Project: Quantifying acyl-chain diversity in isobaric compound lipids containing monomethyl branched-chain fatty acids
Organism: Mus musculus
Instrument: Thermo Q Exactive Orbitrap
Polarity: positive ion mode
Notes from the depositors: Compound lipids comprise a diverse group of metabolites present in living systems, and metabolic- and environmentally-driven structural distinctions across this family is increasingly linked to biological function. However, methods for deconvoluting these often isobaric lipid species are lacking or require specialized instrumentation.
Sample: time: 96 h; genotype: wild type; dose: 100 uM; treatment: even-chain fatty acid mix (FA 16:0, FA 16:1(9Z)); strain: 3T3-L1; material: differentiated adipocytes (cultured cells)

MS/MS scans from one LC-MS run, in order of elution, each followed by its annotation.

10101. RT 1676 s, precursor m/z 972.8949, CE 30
strong (>30%): 687.6252 [C45H83O4+] 673.6078 589.5167 [C38H69O4+] 135.1162 [C10H15+] 121.1012 [C9H13+] 109.1009 [C8H13+] 97.1009 [C7H13+] 95.0852 [C7H11+] 92.0106 83.0852 [C6H11+] 81.0697 [C6H9+] 69.0700 [C5H9+]
medium (5-30%): 842.2659 731.4454 603.5281 524.1683 422.7760 379.0131 225.2870 189.9749 103.0210 71.0852 [C5H11+]
-> Ion C62H118NO6+, likely [M+NH4]+ of C62H114O6; structure open. Estimated probability 0.95.

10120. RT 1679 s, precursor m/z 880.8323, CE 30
strong (>30%): 607.5648 [C39H75O4+] 579.5348 [C37H71O4+] 95.0852 [C7H11+] 85.1010 [C6H13+] 71.0854 [C5H11+]
medium (5-30%): 593.5447 551.5018 [C35H67O4+] 267.2686 239.2361 [C16H31O+] 137.1324 [C10H17+] 123.1163 [C9H15+] 111.1163 [C8H15+] 109.1009 [C8H13+] 97.1009 [C7H13+] 83.0851 [C6H11+] 81.0698 [C6H9+] 69.0698 [C5H9+] 67.0540 [C5H7+]
weak (<5%): 313.2721 165.1637 125.1321 99.1165 92.0077
-> triacylglycerol; TG 52:0; C55H106O6; [M+NH4]+. Only the total of carbons and double bonds is known.

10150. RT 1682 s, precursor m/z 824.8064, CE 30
strong (>30%): 551.4969 85.1009 [C6H13+] 71.0854 [C5H11+]
medium (5-30%): 565.5228 550.4870 537.5210 [C35H69O3+] 523.5012 239.2370 [C16H31O+] 173.8415 141.1632 [C10H21+] 123.1165 [C9H15+] 109.1009 [C8H13+] 99.1165 [C7H15+] 97.1010 [C7H13+] 95.0852 [C7H11+] 92.0086 83.0854 [C6H11+] 81.0699 [C6H9+] 69.0700 [C5H9+]
weak (<5%): 696.7841 553.5082 552.5062 548.5741 [C37H74NO+] 354.7919 281.9979 173.8572 137.1326 [C10H17+] 67.0541
-> Ion C52H106NO5+, likely [M+NH4]+ of C52H102O5; structure open. Estimated probability 0.91.

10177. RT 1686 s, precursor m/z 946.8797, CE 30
strong (>30%): 687.6270 [C45H83O4+] 673.6142 659.5911 647.5959 [C42H79O4+] 563.5015 [C36H67O4+] 109.1010 [C8H13+] 97.1011 [C7H13+] 95.0853 [C7H11+] 83.0854 [C6H11+] 81.0697 [C6H9+] 71.0857 [C5H11+] 69.0697 [C5H9+] 67.0542 [C5H7+]
medium (5-30%): 675.6216 661.6102 [C43H81O4+] 645.5742 591.5333 [C38H71O4+] 577.5167 [C37H69O4+] 549.4847 [C35H65O4+] 349.3455 [C24H45O+] 151.1485 [C11H19+] 149.1320 [C11H17+] 135.1168 [C10H15+] 123.1171 [C9H15+] 121.1015 [C9H13+] 111.1166 [C8H15+] 92.0111 85.1013 [C6H13+]
-> Level 3: TG 57:2 | C60H112O6 | [M+NH4]+. Only the total of carbons and double bonds is known.

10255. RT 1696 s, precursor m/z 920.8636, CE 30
strong (>30%): 647.5931 633.5803 [C41H77O4+] 621.5783 [C40H77O4+] 619.5623 [C40H75O4+] 591.5327 [C38H71O4+] 577.5161 [C37H69O4+] 563.5028 [C36H67O4+] 109.1008 [C8H13+] 97.1010 [C7H13+] 95.0852 [C7H11+] 88.1118 85.1009 [C6H13+] 83.0852 [C6H11+] 81.0697 [C6H9+] 71.0854 [C5H11+] 69.0697 [C5H9+] 67.0541 [C5H7+]
medium (5-30%): 661.6095 [C43H81O4+] 605.5453 549.4908 239.2360 [C16H31O+] 135.1161 [C10H15+] 123.1165 [C9H15+] 121.1009 [C9H13+] 111.1166 [C8H15+] 102.1271 92.0099 74.0961
-> Ion formula C58H114NO6+; adduct and structure open. Estimated probability 0.93.

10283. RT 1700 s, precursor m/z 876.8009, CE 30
strong (>30%): 603.5347 [C39H71O4+] 577.5159 [C37H69O4+] 135.1168 [C10H15+] 95.0857 [C7H11+] 92.0103 88.1121 85.1011 [C6H13+] 83.0854 [C6H11+] 74.0963 69.0700 [C5H9+] 67.0543 [C5H7+]
medium (5-30%): 592.4683 [C36H64O6+•] 457.9084 404.4418 189.2210 168.0445 [C11H6NO+] 120.9438 118.9737 109.1014 [C8H13+] 80.0382 68.0373
-> Ion formula C55H106NO6+; adduct and structure open. Likely class: Glycerolipids. Estimated probability 1.00.

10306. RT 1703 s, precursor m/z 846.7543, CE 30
strong (>30%): 575.5023 [C37H67O4+] 547.4703 [C35H63O4+]
medium (5-30%): 677.5657 573.4871 [C37H65O4+] 526.4965 [C36H64NO+] 284.9570 265.2538 247.2425 237.2213 [C16H29O+] 197.9508 149.9087 149.1320 [C11H17+] 135.1162 [C10H15+] 135.1069 121.1006 [C9H13+] 109.1013 [C8H13+] 107.0855 [C8H11+] 97.1009 [C7H13+] 95.0853 [C7H11+] 93.0881 93.0699 [C7H9+] 92.0082 83.0852 [C6H11+] 81.0697 [C6H9+] 69.0695 [C5H9+] 67.0541 [C5H7+] 63.9448
weak (<5%): 71.1011
-> Ion C53H100NO6+, likely [M+NH4]+ of C53H96O6; structure open. Estimated probability 0.94.

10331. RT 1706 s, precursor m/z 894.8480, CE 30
strong (>30%): 635.5961 [C41H79O4+] 621.5793 [C40H77O4+] 607.5601 593.5444 565.5159 [C36H69O4+] 537.4861 [C34H65O4+] 109.1009 [C8H13+] 97.1010 [C7H13+] 95.0852 [C7H11+] 92.0103 85.1010 [C6H13+] 83.0852 [C6H11+] 81.0698 [C6H9+] 71.0854 [C5H11+]
medium (5-30%): 821.9254 579.5344 [C37H71O4+] 551.5038 [C35H67O4+] 342.9945 291.9020 239.2368 [C16H31O+] 125.9964 123.1163 [C9H15+] 111.1165 [C8H15+] 88.1117 74.0963 69.0697 [C5H9+] 67.0543 [C5H7+]
-> Ion formula C56H112NO6+; adduct and structure open. Likely class: Glycerolipids. Estimated probability 0.98.

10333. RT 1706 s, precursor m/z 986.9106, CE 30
strong (>30%): 687.6247 [C45H83O4+] 603.5299 575.4998 95.0853 [C7H11+] 81.0698 [C6H9+]
medium (5-30%): 983.4066 715.6542 649.4348 442.1741 430.8038 383.2793 [C22H39O5+] 254.7157 135.1166 [C10H15+] 123.1166 [C9H15+] 121.1009 [C9H13+] 111.1171 [C8H15+] 109.1007 [C8H13+] 107.0851 [C8H11+] 97.1013 [C7H13+] 93.0696 [C7H9+] 92.0116 83.0852 [C6H11+] 69.0698 [C5H9+]
-> triacylglycerol; TG 60:3; C63H116O6; [M+NH4]+. Sum composition; the individual chains are not resolved.

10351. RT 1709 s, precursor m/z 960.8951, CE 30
strong (>30%): 687.6227 661.6089 [C43H81O4+] 577.5175 [C37H69O4+] 109.1010 [C8H13+] 97.1009 [C7H13+] 95.0852 [C7H11+] 83.0852 [C6H11+] 81.0698 [C6H9+] 71.0856 [C5H11+] 69.0697 [C5H9+] 67.0541 [C5H7+]
medium (5-30%): 689.6424 [C45H85O4+] 659.5914 605.5451 549.4854 [C35H65O4+] 349.3451 [C24H45O+] 265.2522 [C18H33O+] 239.2366 [C16H31O+] 149.1324 [C11H17+] 137.1320 [C10H17+] 135.1161 [C10H15+] 123.1168 [C9H15+] 121.1010 [C9H13+] 111.1165 [C8H15+] 107.0851 [C8H11+] 93.0696 [C7H9+] 85.1010 [C6H13+] 79.0538 [C6H7+]
-> Level 3: TG 58:2 | C61H114O6 | [M+NH4]+. Sum composition; the individual chains are not resolved.

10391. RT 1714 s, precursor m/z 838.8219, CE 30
strong (>30%): 565.5563 85.1009 [C6H13+] 71.0854 [C5H11+]
medium (5-30%): 579.5337 551.4994 537.5220 [C35H69O3+] 470.8810 141.1648 109.1009 [C8H13+] 97.1009 [C7H13+] 95.0852 [C7H11+] 83.0852 [C6H11+] 81.0698 [C6H9+]
weak (<5%): 424.4867 [C29H62N+] 254.2189 99.1167 [C7H15+] 67.0541 [C5H7+]
-> Best ion formula, uncertain: C53H108NO5+.

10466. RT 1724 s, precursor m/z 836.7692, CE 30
strong (>30%): 577.5168 [C37H69O4+] 563.4974 549.4845 [C35H65O4+] 135.1161 [C10H15+] 109.1010 [C8H13+] 97.1012 [C7H13+] 95.0853 [C7H11+] 92.0090 85.1007 [C6H13+] 83.0854 [C6H11+] 81.0698 [C6H9+] 71.0854 [C5H11+] 69.0698 [C5H9+]
medium (5-30%): 697.3672 565.5168 [C36H69O4+] 551.4978 403.7787 260.8926 219.2084 123.1161 [C9H15+] 121.1007 [C9H13+] 93.0694 [C7H9+] 67.0541 [C5H7+]
-> Ion C52H102NO6+, likely [M+NH4]+ of C52H98O6; structure open. Estimated probability 0.97.
